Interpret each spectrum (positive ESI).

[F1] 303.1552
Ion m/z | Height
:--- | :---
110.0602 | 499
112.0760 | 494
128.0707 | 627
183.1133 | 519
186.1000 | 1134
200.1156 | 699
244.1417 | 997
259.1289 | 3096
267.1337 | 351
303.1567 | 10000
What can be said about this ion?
C13H22N2O6, [M+H]+: CN=C1CC(O)(CO)CC(NC(C(=O)O)C(C)O)=C1OC or an isomer (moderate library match). Retention time: 0.9 min.
Peak assignments: 303.1567: C13H23N2O6+ (precursor); 259.1289: C11H19N2O5+ loss of C2H4O; 183.1133: C9H15N2O2+

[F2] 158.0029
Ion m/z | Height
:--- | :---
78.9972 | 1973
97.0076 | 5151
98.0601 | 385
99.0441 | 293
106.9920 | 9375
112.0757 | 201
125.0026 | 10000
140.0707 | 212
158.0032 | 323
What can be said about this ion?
Not annotated. Retention time: 1.2 min.

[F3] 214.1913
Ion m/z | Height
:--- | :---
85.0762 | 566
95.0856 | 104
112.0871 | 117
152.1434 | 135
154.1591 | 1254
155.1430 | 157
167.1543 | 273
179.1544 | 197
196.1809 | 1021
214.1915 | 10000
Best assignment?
Likely formula C11H23N3O ([M+H]+, ion C11H24N3O+). Estimated probability 0.87. Retention time: 5.2 min.
Peak assignments: 214.1915: C11H24N3O+ (precursor); 196.1809: C11H22N3+ loss of H2O; 179.1544: C11H19N2+ loss of H2O + NH3; 167.1543: C10H19N2+ loss of CH5NO; 155.1430: C10H19O+ loss of CH5N3; 154.1591: C10H20N+ loss of CH4N2O; 152.1434: C10H18N+ loss of CH6N2O; 112.0871: C5H10N3+; 95.0856: C7H11+; 85.0762: C4H9N2+

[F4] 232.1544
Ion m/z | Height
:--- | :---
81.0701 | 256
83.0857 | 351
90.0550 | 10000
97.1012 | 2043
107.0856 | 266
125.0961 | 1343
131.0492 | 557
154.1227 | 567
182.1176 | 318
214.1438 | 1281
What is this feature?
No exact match. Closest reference: 3-hydroxy-C8-homoserine lactone, CCCCCC(O)CC(=O)NC1CCOC1=O ([M+H]+ 244.1543), shifted by -12.0000 (-C). That gives C11H21NO4 ([M+H]+). The formula is firmer than the structure. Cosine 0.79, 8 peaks. Retention time: 5.9 min.
Peak assignments: 214.1438: C11H20NO3+ loss of H2O; 125.0961: C8H13O+; 107.0856: C8H11+; 97.1012: C7H13+; 90.0550: C3H8NO2+; 83.0857: C6H11+; 81.0701: C6H9+

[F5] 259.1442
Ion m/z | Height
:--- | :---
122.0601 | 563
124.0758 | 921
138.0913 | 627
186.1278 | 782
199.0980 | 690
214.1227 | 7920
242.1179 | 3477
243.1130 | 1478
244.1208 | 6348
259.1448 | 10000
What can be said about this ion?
Likely formula C15H18N2O2 ([M+H]+, ion C15H19N2O2+). Estimated probability 0.91. Retention time: 6.1 min.
Peak assignments: 259.1448: C15H19N2O2+ (precursor); 244.1208: C14H16N2O2+•; 243.1130: C14H15N2O2+ loss of CH4; 242.1179: C15H16NO2+ loss of NH3; 214.1227: C14H16NO+ loss of CH3NO; 186.1278: C13H16N+ loss of C2H3NO2; 138.0913: C8H12NO+; 124.0758: C7H10NO+; 122.0601: C7H8NO+

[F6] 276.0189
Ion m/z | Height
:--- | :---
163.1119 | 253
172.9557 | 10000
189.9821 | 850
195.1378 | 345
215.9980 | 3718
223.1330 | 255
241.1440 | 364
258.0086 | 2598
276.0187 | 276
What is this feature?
Likely formula C11H11Cl2NO3 ([M+H]+, ion C11H12Cl2NO3+). Class: Benzene and substituted derivatives. Estimated probability 1.00. Retention time: 6.3 min.
Peak assignments: 276.0187: C11H12Cl2NO3+ (precursor); 258.0086: C11H10Cl2NO2+ loss of H2O; 215.9980: C9H8Cl2NO+ loss of C2H4O2; 189.9821: C7H6Cl2NO+ loss of C4H6O2; 172.9557: C7H3Cl2O+
Ranked candidates for C11H11Cl2NO3 [M+H]+: 3-[(2,4-dichlorobenzoyl)amino]butanoic acid, CC(CC(=O)O)NC(=O)c1ccc(Cl)cc1Cl 0.06; 3-[(2,6-dichlorobenzoyl)amino]butanoic acid, CC(CC(=O)O)NC(=O)c1c(Cl)cccc1Cl 0.04; other 0.90

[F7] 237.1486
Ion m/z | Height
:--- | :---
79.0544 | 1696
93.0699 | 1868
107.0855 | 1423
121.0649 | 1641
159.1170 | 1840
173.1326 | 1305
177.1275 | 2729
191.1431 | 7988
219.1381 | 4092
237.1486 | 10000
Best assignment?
Level 3: related to the [M+H]+ ion of 3a-hydroxy-3,5a,9-trimethyl-2H,3H,3aH,4H,5H,5aH,6H,7H,8H,9bH-naphtho[1,2-b]furan-2-one, CC1=C2C3OC(=O)C(C)C3(O)CCC2(C)CCC1, with -CH2 (-14.0157 Da). Likely C14H20O3, observed as [M+H]+. The link is tentative. Retention time: 6.5 min.
Peak assignments: 237.1486: C14H21O3+ (precursor); 219.1381: C14H19O2+ loss of H2O; 191.1431: C13H19O+ loss of CH2O2; 177.1275: C12H17O+ loss of C2H4O2; 173.1326: C13H17+ loss of CH2O2 + H2O; 159.1170: C12H15+ loss of C2H6O3; 121.0649: C8H9O+; 107.0855: C8H11+; 93.0699: C7H9+; 79.0544: C6H7+

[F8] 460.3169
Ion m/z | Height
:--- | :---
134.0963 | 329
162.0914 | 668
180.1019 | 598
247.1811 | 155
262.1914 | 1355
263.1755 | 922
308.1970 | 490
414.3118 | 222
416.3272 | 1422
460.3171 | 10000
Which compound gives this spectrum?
The ion is C26H42N3O4+. Estimated probability 0.97. Retention time: 6.8 min.
Peak assignments: 460.3171: C26H42N3O4+ (precursor); 416.3272: C25H42N3O2+ loss of CO2; 414.3118: C25H40N3O2+ loss of CH2O2; 308.1970: C16H26N3O3+; 263.1755: C15H23N2O2+; 262.1914: C15H24N3O+; 247.1811: C15H23N2O+; 180.1019: C10H14NO2+; 162.0914: C10H12NO+; 134.0963: C9H12N+

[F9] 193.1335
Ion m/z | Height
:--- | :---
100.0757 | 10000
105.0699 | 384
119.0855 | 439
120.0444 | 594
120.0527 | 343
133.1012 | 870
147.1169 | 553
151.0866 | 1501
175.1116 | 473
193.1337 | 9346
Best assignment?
Likely formula C11H16N2O ([M+H]+, ion C11H17N2O+). Estimated probability 0.92. Retention time: 6.8 min.
Peak assignments: 193.1337: C11H17N2O+ (precursor); 151.0866: C8H11N2O+ loss of C3H6; 133.1012: C10H13+ loss of CH4N2O; 120.0444: C7H6NO+ loss of C4H11N; 119.0855: C9H11+ loss of C2H6N2O; 100.0757: C5H10NO+ loss of C6H7N

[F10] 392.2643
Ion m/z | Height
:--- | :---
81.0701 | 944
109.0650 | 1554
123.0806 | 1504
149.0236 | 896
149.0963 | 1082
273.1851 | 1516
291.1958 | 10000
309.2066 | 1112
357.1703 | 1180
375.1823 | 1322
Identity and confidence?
Likely formula C19H34O7 ([M+NH4]+, ion C19H38NO7+). Estimated probability 0.98. Retention time: 7.1 min.
Peak assignments: 309.2066: C18H29O4+ loss of CH9NO3; 291.1958: C18H27O3+; 273.1851: C18H25O2+; 149.0963: C10H13O+; 149.0236: C8H5O3+; 123.0806: C8H11O+; 109.0650: C7H9O+; 81.0701: C6H9+

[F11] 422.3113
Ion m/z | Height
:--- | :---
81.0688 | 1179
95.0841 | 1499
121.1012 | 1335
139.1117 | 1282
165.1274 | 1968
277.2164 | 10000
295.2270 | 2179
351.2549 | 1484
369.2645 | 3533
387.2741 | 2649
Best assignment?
Likely formula C21H40O7 ([M+NH4]+, ion C21H44NO7+). Class: Fatty Acyls. Estimated probability 0.98. Retention time: 8.5 min.
Peak assignments: 387.2741: C21H39O6+ loss of H2O + NH3; 369.2645: C21H37O5+ loss of 2 H2O + NH3; 295.2270: C18H31O3+; 277.2164: C18H29O2+; 165.1274: C11H17O+; 139.1117: C9H15O+; 121.1012: C9H13+

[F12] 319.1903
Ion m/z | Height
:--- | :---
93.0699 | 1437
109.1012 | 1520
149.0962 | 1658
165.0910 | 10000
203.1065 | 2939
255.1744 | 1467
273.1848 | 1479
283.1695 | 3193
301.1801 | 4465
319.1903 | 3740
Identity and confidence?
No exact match. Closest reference: 3,8,12,16-tetramethyl-7,18-dioxatricyclo[13.3.0.06,8]octadeca-2,11,15-trien-17-one, CC1=CCCC2(C)OC2CCC(C)=CC2OC(=O)C(C)=C2CC1 ([M+H]+ 317.2111), shifted by +1.9793 (+O -CH2). Likely C19H26O4, observed as [M+H]+. The scaffold is a hypothesis. Retention time: 8.9 min.
Peak assignments: 319.1903: C19H27O4+ (precursor); 301.1801: C19H25O3+ loss of H2O; 283.1695: C19H23O2+ loss of 2 H2O; 273.1848: C18H25O2+ loss of CH2O2; 255.1744: C18H23O+ loss of CH2O2 + H2O; 203.1065: C13H15O2+; 165.0910: C10H13O2+; 149.0962: C10H13O+; 109.1012: C8H13+; 93.0699: C7H9+

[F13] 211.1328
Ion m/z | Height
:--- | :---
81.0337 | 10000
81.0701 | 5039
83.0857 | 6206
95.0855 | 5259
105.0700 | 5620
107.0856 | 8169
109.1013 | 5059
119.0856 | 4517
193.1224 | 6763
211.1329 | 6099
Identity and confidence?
Level 3: related to the [M+H-H2O]+ ion of Brassylic acid, O=C(O)CCCCCCCCCCCC(=O)O, with -CH4 (-16.0313 Da). Ion formula C12H19O3+. Treat the relationship as a lead only. Retention time: 9.2 min.
Peak assignments: 211.1329: C12H19O3+ (precursor); 193.1224: C12H17O2+ loss of H2O; 119.0856: C9H11+ loss of C3H8O3; 109.1013: C8H13+; 107.0856: C8H11+; 105.0700: C8H9+; 95.0855: C7H11+; 83.0857: C6H11+; 81.0701: C6H9+; 81.0337: C5H5O+

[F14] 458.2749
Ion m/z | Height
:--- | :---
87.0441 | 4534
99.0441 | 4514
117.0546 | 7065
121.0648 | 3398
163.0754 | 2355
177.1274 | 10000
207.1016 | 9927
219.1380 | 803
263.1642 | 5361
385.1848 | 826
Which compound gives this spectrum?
Likely formula C23H36O8 ([M+NH4]+, ion C23H40NO8+). Class: Benzene and substituted derivatives. Estimated probability 1.00. Retention time: 9.3 min.
Peak assignments: 385.1848: C19H29O8+ loss of C4H11N; 263.1642: C16H23O3+; 219.1380: C14H19O2+; 207.1016: C12H15O3+; 177.1274: C12H17O+; 163.0754: C10H11O2+; 121.0648: C8H9O+; 117.0546: C5H9O3+; 99.0441: C5H7O2+; 87.0441: C4H7O2+

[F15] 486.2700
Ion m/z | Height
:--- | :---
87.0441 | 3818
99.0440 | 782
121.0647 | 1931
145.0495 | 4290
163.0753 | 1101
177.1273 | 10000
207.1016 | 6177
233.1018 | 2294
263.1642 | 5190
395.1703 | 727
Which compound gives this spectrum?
Likely formula C24H36O9 ([M+NH4]+, ion C24H40NO9+). Estimated probability 0.95. Retention time: 9.5 min.
Peak assignments: 263.1642: C16H23O3+; 233.1018: C10H17O6+; 207.1016: C12H15O3+; 177.1273: C12H17O+; 163.0753: C10H11O2+; 145.0495: C6H9O4+; 121.0647: C8H9O+; 99.0440: C5H7O2+; 87.0441: C4H7O2+
Ranked candidates for C24H36O9 [M+NH4]+: Cc1cc(CCC(=O)OCCOCCOCCOC(=O)CCC(=O)O)cc(C(C)(C)C)c1O (in silico) 0.17; other 0.83

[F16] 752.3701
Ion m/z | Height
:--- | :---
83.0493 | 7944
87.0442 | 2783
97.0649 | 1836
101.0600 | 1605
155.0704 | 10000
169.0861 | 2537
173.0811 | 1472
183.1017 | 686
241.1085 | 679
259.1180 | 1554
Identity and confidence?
Likely formula C34H54O17 ([M+NH4]+, ion C34H58NO17+). Class: Carboxylic acids and derivatives. Estimated probability 0.93. Retention time: 9.9 min.
Peak assignments: 259.1180: C12H19O6+; 183.1017: C10H15O3+; 173.0811: C8H13O4+; 169.0861: C9H13O3+; 155.0704: C8H11O3+; 101.0600: C5H9O2+; 97.0649: C6H9O+; 87.0442: C4H7O2+; 83.0493: C5H7O+
Ranked candidates for C34H54O17 [M+NH4]+: CCOC(=O)CC(C)OC(=O)CC(C)OC(=O)CC(C)OC(=O)CC(C)OC(=O)CC(C)OC(=O)CC(C)OC(=O)CC(C)OC(=O)CC(C)O (in silico) 0.10; other 0.90

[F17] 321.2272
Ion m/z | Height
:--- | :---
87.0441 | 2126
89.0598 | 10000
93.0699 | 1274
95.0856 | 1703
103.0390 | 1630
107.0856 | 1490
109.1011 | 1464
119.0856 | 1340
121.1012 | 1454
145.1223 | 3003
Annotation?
Likely formula C16H32O6 ([M+H]+, ion C16H33O6+). Estimated probability 0.96. Retention time: 9.9 min.
Peak assignments: 145.1223: C8H17O2+; 121.1012: C9H13+; 119.0856: C9H11+; 109.1011: C8H13+; 107.0856: C8H11+; 103.0390: C4H7O3+; 95.0856: C7H11+; 93.0699: C7H9+; 89.0598: C4H9O2+; 87.0441: C4H7O2+

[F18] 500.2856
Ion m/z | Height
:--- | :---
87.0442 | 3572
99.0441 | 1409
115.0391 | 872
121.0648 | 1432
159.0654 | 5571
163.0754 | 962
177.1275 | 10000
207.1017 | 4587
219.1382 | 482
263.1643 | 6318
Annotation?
Likely formula C25H38O9 ([M+NH4]+, ion C25H42NO9+). Estimated probability 0.95. Retention time: 10.0 min.
Peak assignments: 263.1643: C16H23O3+; 219.1382: C14H19O2+; 207.1017: C12H15O3+; 177.1275: C12H17O+; 163.0754: C10H11O2+; 159.0654: C7H11O4+; 121.0648: C8H9O+; 115.0391: C5H7O3+; 99.0441: C5H7O2+; 87.0442: C4H7O2+

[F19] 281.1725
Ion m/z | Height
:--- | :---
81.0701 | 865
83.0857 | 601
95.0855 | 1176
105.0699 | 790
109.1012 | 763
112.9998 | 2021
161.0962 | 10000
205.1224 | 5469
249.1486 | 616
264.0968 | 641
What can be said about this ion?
Likely formula C14H26O4 ([M+Na]+, ion C14H26NaO4+). This ion alone may not settle the call. Estimated probability 0.92. Retention time: 10.2 min.
Peak assignments: 161.0962: C11H13O+; 109.1012: C8H13+; 105.0699: C8H9+; 95.0855: C7H11+; 83.0857: C6H11+; 81.0701: C6H9+

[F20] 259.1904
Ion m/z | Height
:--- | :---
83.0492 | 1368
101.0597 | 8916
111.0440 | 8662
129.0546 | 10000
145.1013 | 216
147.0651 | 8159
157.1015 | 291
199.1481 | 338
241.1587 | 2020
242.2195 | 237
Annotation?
Likely formula C14H26O4 ([M+H]+, ion C14H27O4+). Estimated probability 1.00. Retention time: 10.3 min.
Peak assignments: 147.0651: C6H11O4+; 129.0546: C6H9O3+; 111.0440: C6H7O2+; 101.0597: C5H9O2+; 83.0492: C5H7O+

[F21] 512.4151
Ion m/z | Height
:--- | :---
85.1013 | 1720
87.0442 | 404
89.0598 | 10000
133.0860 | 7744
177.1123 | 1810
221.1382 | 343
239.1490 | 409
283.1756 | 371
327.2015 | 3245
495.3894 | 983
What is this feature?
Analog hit: Polidocanol | CCCCCCCCCCCCOCCOCCOCCOCCOCCOCCOCCOCCOCCO | [M+NH4]+ | delta -88.0524 | -C4H8O2. Formula C26H54O8, [M+NH4]+. The formula is firmer than the structure. Retention time: 10.7 min.
Peak assignments: 495.3894: C26H55O8+ loss of NH3; 327.2015: C14H31O8+; 283.1756: C12H27O7+; 239.1490: C10H23O6+; 221.1382: C10H21O5+; 177.1123: C8H17O4+; 133.0860: C6H13O3+; 89.0598: C4H9O2+; 87.0442: C4H7O2+; 85.1013: C6H13+

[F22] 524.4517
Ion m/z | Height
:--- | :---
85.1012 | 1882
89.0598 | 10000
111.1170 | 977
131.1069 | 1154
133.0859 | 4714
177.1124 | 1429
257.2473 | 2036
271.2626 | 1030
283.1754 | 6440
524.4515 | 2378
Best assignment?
Likely formula C28H58O7 ([M+NH4]+, ion C28H62NO7+). Class: Organooxygen compounds. Estimated probability 0.92. Retention time: 11.3 min.
Peak assignments: 524.4515: C28H62NO7+ (precursor); 283.1754: C12H27O7+; 271.2626: C17H35O2+; 257.2473: C16H33O2+; 131.1069: C7H15O2+; 111.1170: C8H15+; 85.1012: C6H13+
Ranked candidates for C28H58O7 [M+NH4]+: CCCCCCCCCCCCCCCCOCCOCCOCCOCCOCCOCCO 0.48; CCCCCCCCCCCCOCCOCCOCCOCCOCCOCCOCCCC 0.12; CCCCCCCCCCCCCOCCOCCOCCOCCOCCOCCOC(C)C 0.07; other 0.33

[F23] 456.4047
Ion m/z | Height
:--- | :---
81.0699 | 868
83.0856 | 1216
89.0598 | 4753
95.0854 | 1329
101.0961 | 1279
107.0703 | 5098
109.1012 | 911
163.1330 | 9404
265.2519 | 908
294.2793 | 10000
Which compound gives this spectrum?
Tentative composition C27H54NO4+. Estimated probability 0.81. Retention time: 12.0 min.
Peak assignments: 294.2793: C19H36NO+; 265.2519: C18H33O+; 163.1330: C8H19O3+; 109.1012: C8H13+; 107.0703: C4H11O3+; 101.0961: C6H13O+; 95.0854: C7H11+; 83.0856: C6H11+; 81.0699: C6H9+

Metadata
Source given for the study: environmental samples
Instrument: Q Exactive
Study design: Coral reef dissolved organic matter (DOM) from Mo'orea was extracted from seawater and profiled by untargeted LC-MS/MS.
Method: Q Exactive LC-MS/MS, PPL extract
Material: seawater DOM (PPL extract)
Setting: coral reef, Mo'orea
Title: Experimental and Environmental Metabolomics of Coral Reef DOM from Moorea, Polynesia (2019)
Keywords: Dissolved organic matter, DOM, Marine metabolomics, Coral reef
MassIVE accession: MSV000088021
